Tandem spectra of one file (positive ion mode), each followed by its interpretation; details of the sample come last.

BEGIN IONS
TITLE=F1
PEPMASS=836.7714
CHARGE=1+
836.7717 100 precursor
563.5040 59 C36H67O4+
577.5197 34 C37H69O4+
537.4884 33 C34H65O4+
575.5050 25
551.5038 11 C35H67O4+
549.4886 9 C35H65O4+
565.5197 7 C36H69O4+
591.5350 3 C38H71O4+
END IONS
[M+NH4]+ of TG 49:1, C52H98O6 (rule-based lipid annotation). Sum composition; the individual chains are not resolved. Retention 10.4 min.

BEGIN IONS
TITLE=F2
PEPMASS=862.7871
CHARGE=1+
862.7869 100 precursor
589.5188 92 C38H69O4+
563.5033 78 C36H67O4+
575.5032 72 C37H67O4+
565.5184 65 C36H69O4+
577.5191 48 C37H69O4+
603.5356 47 C39H71O4+
591.5343 18 C38H71O4+
561.4888 18 C36H65O4+
845.7606 8 C54H101O6+
549.4886 5 C35H65O4+
537.4901 5 C34H65O4+
860.0591 4
263.2373 4 C18H31O+
551.5052 4
810.6034 3
810.7565 3
END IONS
Level 3: TG 51:2 | C54H100O6 | [M+NH4]+. Retention 10.4 min.

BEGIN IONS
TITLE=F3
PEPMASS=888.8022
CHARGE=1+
888.8032 100 precursor
589.5197 74 C38H69O4+
601.5201 50 C39H69O4+
591.5347 48 C38H71O4+
603.5357 28 C39H71O4+
575.5051 14 C37H67O4+
871.7798 13 C56H103O6+
615.5368 13 C40H71O4+
877.7987 8
617.5521 7 C40H73O4+
577.5168 3 C37H69O4+
885.9916 3
629.5518 3
573.4893 3
561.4882 2
587.5035 2
END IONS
Lipid: TG 53:3 (C56H102O6, [M+NH4]+). Retention 10.4 min.

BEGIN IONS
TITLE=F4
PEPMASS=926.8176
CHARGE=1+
926.8179 100 precursor
627.5352 64 C41H71O4+
909.7927 62 C59H105O6+
629.5508 61 C41H73O4+
603.5355 39 C39H71O4+
599.5050 33 C39H67O4+
601.5202 29 C39H69O4+
653.5510 27 C43H73O4+
577.5204 26 C37H69O4+
625.5197 20 C41H69O4+
580.5402 14
581.5434 13
891.7834 9 C59H103O5+
631.5679 8 C41H75O4+
579.5341 7 C37H71O4+
905.7607 6
923.8860 5
624.5090 4
575.5057 4 C37H67O4+
339.2904 4 C21H39O3+
652.5393 3
315.2699 3 C22H35O+
END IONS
[M+NH4]+ of TG 56:5, C59H104O6 (rule-based lipid annotation). Sum composition; the individual chains are not resolved. Retention 10.5 min.

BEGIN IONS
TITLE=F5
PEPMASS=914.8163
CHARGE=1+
914.8187 100 precursor
893.7769 28
617.5505 26 C40H73O4+
615.5345 15 C40H71O4+
891.8141 13
601.5184 11 C39H69O4+
897.7932 10 C58H105O6+
599.5035 10 C39H67O4+
627.5359 3 C41H71O4+
603.5365 3 C39H71O4+
613.5197 2 C40H69O4+
589.5208 2 C38H69O4+
591.5333 2 C38H71O4+
619.5670 1 C40H75O4+
641.5524 1 C42H73O4+
629.5522 1
587.5069 1
577.5214 1
605.5502 1
879.7793 1
END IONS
[M+NH4]+ of TG 55:4, C58H104O6 (rule-based lipid annotation). Retention 10.5 min.

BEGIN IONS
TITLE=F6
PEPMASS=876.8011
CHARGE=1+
603.5334 100 C39H71O4+
577.5176 93 C37H69O4+
575.5022 82 C37H67O4+
579.5312 66
876.8020 51 precursor
605.5466 29
859.7778 21 C55H103O6+
578.5383 20
604.5733 16
263.2373 9 C18H31O+
874.0306 9
265.2524 8 C18H33O+
551.5046 7 C35H67O4+
313.2743 5 C19H37O3+
579.1053 5
239.2370 5 C16H31O+
601.6312 4 C42H81O+
339.2900 4 C21H39O3+
549.4897 4
578.9054 4
841.7670 3
END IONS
Level 3: TG 52:2 | C55H102O6 | [M+NH4]+. Only the total of carbons and double bonds is known. Retention 10.6 min.

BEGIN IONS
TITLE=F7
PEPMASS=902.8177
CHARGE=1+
603.5333 100 C39H71O4+
601.5173 45 C39H69O4+
902.8174 41 precursor
605.5467 39
629.5494 29 C41H73O4+
575.5031 28 C37H67O4+
885.7928 24 C57H105O6+
577.5187 17 C37H69O4+
604.5733 13
265.2527 6 C18H33O+
631.5677 5 C41H75O4+
339.2901 5 C21H39O3+
899.9637 4
604.9515 4
605.1561 4
263.2372 4
867.7833 3
END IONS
Lipid: TG 54:3 (C57H104O6, [M+NH4]+). Only the total of carbons and double bonds is known. Retention 10.6 min.

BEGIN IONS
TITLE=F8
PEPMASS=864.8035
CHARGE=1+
864.8026 100 precursor
591.5352 48 C38H71O4+
577.5197 44 C37H69O4+
565.5201 39 C36H69O4+
563.5038 7 C36H67O4+
859.7766 7
605.5503 6 C39H73O4+
551.5040 4 C35H67O4+
549.4888 3 C35H65O4+
603.5355 3
593.5515 3 C38H73O4+
579.5342 3 C37H71O4+
END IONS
triacylglycerol; TG 51:1; C54H102O6; [M+NH4]+. Retention 10.6 min.

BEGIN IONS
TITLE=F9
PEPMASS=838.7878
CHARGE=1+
838.7865 100 precursor
565.5192 66 C36H69O4+
551.5040 32 C35H67O4+
537.4884 19 C34H65O4+
629.5524 15
579.5361 14 C37H71O4+
END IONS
[M+NH4]+ of TG 49:0, C52H100O6 (rule-based lipid annotation). Sum composition; the individual chains are not resolved. Retention 10.6 min.

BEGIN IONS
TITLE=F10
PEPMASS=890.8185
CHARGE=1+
890.8170 100 precursor
591.5336 83 C38H71O4+
603.5347 55 C39H71O4+
617.5508 40 C40H73O4+
593.5494 27 C38H73O4+
575.5035 24 C37H67O4+
577.5193 24 C37H69O4+
589.5197 23 C38H69O4+
605.5508 11 C39H73O4+
885.7936 8
873.7929 6 C56H105O6+
563.5039 6 C36H67O4+
619.5670 5 C40H75O4+
888.0012 3
631.5658 3
END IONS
Lipid: TG 53:2 (C56H104O6, [M+NH4]+). Only the total of carbons and double bonds is known. Retention 10.6 min.

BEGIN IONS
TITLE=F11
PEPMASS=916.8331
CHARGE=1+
916.8353 100 precursor
910.7953 35
617.5512 22 C40H73O4+
619.5669 19 C40H75O4+
601.5201 16 C39H69O4+
603.5359 10 C39H71O4+
615.5356 8 C40H71O4+
899.8095 4 C58H107O6+
629.5516 3 C41H73O4+
589.5211 2 C38H69O4+
898.8970 2
605.5524 1 C39H73O4+
643.5674 1
END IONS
triacylglycerol; TG 55:3; C58H106O6; [M+NH4]+. Retention 10.7 min.

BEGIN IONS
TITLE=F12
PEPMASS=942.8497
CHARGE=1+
631.5671 100 C41H75O4+
603.5358 75 C39H71O4+
942.8470 42 precursor
629.5521 38 C41H73O4+
633.5836 35 C41H77O4+
657.5820 15 C43H77O4+
605.5534 13 C39H73O4+
930.8480 12
575.5040 9 C37H67O4+
601.5191 5 C39H69O4+
913.8247 4
645.5811 4
577.5252 3
END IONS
Lipid: TG 57:4 (C60H108O6, [M+NH4]+). Only the total of carbons and double bonds is known. Retention 10.8 min.

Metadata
Species: Rattus norvegicus
Preparation in this study: Lipid extraction from supraspinatus muscle.
Run details: time: 30 days after surgery; material: supraspinatus muscle; setting: left shoulder; health: rotator cuff tear
Study: Metabolomics Workbench ST000666 - GNPS - Rat Rotator Cuff Lipidomics
